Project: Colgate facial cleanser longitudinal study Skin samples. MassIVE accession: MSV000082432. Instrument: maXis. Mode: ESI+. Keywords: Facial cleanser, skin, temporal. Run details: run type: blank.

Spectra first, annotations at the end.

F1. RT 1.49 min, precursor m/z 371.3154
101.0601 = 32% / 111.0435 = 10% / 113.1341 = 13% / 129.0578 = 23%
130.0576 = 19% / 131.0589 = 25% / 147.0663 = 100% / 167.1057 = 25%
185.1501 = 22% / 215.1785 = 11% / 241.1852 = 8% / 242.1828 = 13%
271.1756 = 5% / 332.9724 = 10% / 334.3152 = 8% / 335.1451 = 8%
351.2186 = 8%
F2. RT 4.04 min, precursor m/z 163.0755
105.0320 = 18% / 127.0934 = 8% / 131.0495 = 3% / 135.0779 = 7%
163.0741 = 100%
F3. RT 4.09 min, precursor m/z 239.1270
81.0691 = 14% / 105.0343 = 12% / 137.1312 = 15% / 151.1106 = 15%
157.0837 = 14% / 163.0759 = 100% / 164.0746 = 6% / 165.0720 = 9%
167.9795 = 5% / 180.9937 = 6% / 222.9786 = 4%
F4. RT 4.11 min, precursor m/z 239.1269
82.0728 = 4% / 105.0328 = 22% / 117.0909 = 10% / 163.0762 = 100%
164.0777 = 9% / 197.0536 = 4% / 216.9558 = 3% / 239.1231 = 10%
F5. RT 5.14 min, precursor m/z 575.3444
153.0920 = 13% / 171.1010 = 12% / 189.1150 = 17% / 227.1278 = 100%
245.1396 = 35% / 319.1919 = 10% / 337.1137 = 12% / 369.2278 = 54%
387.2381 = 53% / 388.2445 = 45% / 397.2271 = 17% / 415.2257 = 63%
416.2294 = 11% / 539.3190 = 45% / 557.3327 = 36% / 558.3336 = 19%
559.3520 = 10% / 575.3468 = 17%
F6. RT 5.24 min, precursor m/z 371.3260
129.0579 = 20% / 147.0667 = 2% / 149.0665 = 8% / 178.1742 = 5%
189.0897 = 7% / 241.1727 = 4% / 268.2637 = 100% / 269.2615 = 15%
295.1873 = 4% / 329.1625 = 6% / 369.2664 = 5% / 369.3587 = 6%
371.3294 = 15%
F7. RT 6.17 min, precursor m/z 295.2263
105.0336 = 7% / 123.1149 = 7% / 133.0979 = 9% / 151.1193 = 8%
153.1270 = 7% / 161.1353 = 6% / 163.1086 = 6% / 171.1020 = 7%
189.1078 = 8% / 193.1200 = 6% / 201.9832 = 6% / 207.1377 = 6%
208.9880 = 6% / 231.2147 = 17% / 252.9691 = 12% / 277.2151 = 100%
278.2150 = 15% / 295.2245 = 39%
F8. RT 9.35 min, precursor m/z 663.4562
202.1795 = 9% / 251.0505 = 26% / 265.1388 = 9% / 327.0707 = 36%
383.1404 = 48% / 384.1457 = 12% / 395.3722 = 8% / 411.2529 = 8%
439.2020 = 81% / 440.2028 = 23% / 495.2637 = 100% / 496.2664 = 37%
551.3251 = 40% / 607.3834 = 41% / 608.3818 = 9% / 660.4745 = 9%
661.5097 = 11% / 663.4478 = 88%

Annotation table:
F1 (371.3154): Composition C22H43O4+; not identified further.
Peak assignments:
101.0601 = C5H9O2+
111.0435 = C6H7O2+
147.0663 = C6H11O4+
167.1057 = C10H15O2+
F2 (163.0755): Composition C10H11O2+; not identified further. May be an in-source fragment.
Peak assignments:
105.0320 = C7H5O+ (C3H6O lost)
131.0495 = C9H7O+ (CH4O lost)
163.0741 = precursor
F3 (239.1270): Likely formula C13H18O4 ([M+H]+, ion C13H19O4+).
Ranked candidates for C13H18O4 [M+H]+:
1-(2-hydroxypropoxy)propan-2-yl benzoate, CC(O)COCC(C)OC(=O)c1ccccc1: 0.30
3-(3-hydroxypropoxy)propyl benzoate, O=C(OCCCOCCCO)c1ccccc1: 0.12
2-(2-hydroxypropoxy)propyl benzoate, CC(O)COC(C)COC(=O)c1ccccc1: 0.06
1-(1-hydroxypropan-2-yloxy)propan-2-yl benzoate, CC(CO)OCC(C)OC(=O)c1ccccc1: 0.06
2-(1-hydroxypropan-2-yloxy)propyl benzoate, CC(CO)OC(C)COC(=O)c1ccccc1: 0.03
none of these: 0.43
Peak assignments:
81.0691 = C6H9+ (C7H10O4 lost)
105.0343 = C7H5O+ (C6H14O3 lost)
137.1312 = C10H17+ (C3H2O4 lost)
151.1106 = C10H15O+ (C3H4O3 lost)
163.0759 = C10H11O2+ (C3H8O2 lost)
F4 (239.1269): Likely formula C13H18O4 ([M+H]+, ion C13H19O4+).
Ranked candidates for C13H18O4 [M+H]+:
1-(2-hydroxypropoxy)propan-2-yl benzoate, CC(O)COCC(C)OC(=O)c1ccccc1: 0.30
3-(3-hydroxypropoxy)propyl benzoate, O=C(OCCCOCCCO)c1ccccc1: 0.12
2-(2-hydroxypropoxy)propyl benzoate, CC(O)COC(C)COC(=O)c1ccccc1: 0.06
1-(1-hydroxypropan-2-yloxy)propan-2-yl benzoate, CC(CO)OCC(C)OC(=O)c1ccccc1: 0.06
2-(1-hydroxypropan-2-yloxy)propyl benzoate, CC(CO)OC(C)COC(=O)c1ccccc1: 0.03
none of these: 0.43
Peak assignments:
105.0328 = C7H5O+ (C6H14O3 lost)
117.0909 = C6H13O2+ (C7H6O2 lost)
163.0762 = C10H11O2+ (C3H8O2 lost)
F5 (575.3444): Likely formula C29H50O11 ([M+H]+, ion C29H51O11+).
Peak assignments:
153.0920 = C9H13O2+
171.1010 = C9H15O3+
227.1278 = C12H19O4+
245.1396 = C12H21O5+
337.1137 = C13H21O10+
369.2278 = C20H33O6+
387.2381 = C20H35O7+ (C9H16O4 lost)
539.3190 = C29H47O9+ (2 H2O lost)
557.3327 = C29H49O10+ (H2O lost)
575.3468 = precursor
F6 (371.3260): Composition C21H43N2O3+; not identified further. Likely class: Carboxylic acids and derivatives.
Peak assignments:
268.2637 = C17H34NO+ (C4H9NO2 lost)
371.3294 = precursor
F7 (295.2263): Composition C18H31O3+; not identified further.
Peak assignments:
105.0336 = C7H5O+ (C11H26O2 lost)
153.1270 = C10H17O+ (C8H14O2 lost)
171.1020 = C9H15O3+ (C9H16 lost)
207.1377 = C13H19O2+ (C5H12O lost)
277.2151 = C18H29O2+ (H2O lost)
295.2245 = precursor
F8 (663.4562): Composition C42H64O4P+; not identified further.
Ranked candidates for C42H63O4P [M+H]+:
Tris(2,4-di-tert-butylphenyl)phosphate, CC(C)(C)c1ccc(OP(=O)(Oc2ccc(C(C)(C)C)cc2C(C)(C)C)Oc2ccc(C(C)(C)C)cc2C(C)(C)C)c(C(C)(C)C)c1: 0.13
none of these: 0.87
Peak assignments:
383.1404 = C22H24O4P+
439.2020 = C26H32O4P+
495.2637 = C30H40O4P+ (C12H24 lost)
551.3251 = C34H48O4P+ (C8H16 lost)
663.4478 = precursor
